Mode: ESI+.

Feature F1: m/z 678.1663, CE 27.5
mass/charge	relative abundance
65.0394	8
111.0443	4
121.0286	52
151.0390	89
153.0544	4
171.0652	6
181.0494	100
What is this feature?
Unknown.

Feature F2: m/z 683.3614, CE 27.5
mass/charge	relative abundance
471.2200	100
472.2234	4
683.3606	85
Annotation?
No confident match or formula.

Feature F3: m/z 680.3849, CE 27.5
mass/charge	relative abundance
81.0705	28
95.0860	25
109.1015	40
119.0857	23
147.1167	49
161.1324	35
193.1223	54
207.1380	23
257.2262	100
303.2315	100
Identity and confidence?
Ion C32H58NO14+, likely [M+NH4]+ of C32H54O14; structure open. Class: Prenol lipids. Estimated probability 0.99.

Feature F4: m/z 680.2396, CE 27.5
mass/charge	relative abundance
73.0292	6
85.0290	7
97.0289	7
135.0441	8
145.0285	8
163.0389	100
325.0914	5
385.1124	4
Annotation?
Ion C28H42NO18+, likely [M+NH4]+ of C28H38O18; structure open. Class: Cinnamic acids and derivatives. Estimated probability 0.99.

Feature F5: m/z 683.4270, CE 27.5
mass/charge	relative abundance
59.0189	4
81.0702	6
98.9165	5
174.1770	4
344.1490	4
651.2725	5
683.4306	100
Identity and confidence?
Not annotated.

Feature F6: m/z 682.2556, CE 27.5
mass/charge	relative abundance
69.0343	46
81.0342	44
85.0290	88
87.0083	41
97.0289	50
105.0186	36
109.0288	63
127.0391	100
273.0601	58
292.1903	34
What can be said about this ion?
Ion formula C28H44NO18+; adduct and structure open. Estimated probability 0.99.

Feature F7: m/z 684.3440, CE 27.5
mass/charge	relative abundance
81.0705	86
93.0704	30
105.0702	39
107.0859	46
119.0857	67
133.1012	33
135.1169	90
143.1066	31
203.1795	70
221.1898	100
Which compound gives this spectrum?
Ion C30H54NO16+, likely [M+NH4]+ of C30H50O16; structure open. Estimated probability 0.98.

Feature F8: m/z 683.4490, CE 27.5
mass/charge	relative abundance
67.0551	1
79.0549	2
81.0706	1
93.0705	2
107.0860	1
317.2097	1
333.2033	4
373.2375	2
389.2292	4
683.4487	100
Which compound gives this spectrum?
Ion C39H64NaO8+, likely [M+Na]+ of C39H64O8; structure open. Estimated probability 0.93.

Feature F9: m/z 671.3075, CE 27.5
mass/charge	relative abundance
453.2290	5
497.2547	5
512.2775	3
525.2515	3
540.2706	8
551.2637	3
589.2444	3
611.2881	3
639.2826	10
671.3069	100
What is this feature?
Ion C37H43N4O8+, likely [M+H]+ of C37H42N4O8; structure open. Class: Tetrapyrroles and derivatives. Estimated probability 0.94.
Chance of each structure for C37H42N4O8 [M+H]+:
CCC1c2cc3[nH]c(c(C(=O)C(=O)OC)c4nc(cc5[nH]c(cc(n2)C1C)c(C(C)=O)c5C)C(C)C4CCC(=O)OC)c(C(=O)OC)c3C (0.10)
not listed (0.90)

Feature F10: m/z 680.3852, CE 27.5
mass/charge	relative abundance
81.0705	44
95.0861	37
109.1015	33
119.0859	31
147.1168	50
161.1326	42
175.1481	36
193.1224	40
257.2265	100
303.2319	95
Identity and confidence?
Ion C32H58NO14+, likely [M+NH4]+ of C32H54O14; structure open. Class: Prenol lipids. Estimated probability 0.99.

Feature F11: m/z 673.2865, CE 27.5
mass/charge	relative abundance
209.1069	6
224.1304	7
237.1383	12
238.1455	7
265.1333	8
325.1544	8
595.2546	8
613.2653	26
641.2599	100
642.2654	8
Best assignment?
Ion C36H41N4O9+, likely [M+H]+ of C36H40N4O9; structure open. Class: Tetrapyrroles and derivatives. Estimated probability 0.94.

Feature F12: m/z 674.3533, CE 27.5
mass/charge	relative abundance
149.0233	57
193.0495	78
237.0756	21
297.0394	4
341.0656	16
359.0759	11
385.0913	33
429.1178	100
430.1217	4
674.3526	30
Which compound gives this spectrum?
Ion formula C36H52NO11+; adduct and structure open. Estimated probability 0.98.

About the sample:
Study organism: Leonurus japonicus
Acquired on: Q Exactive
Title: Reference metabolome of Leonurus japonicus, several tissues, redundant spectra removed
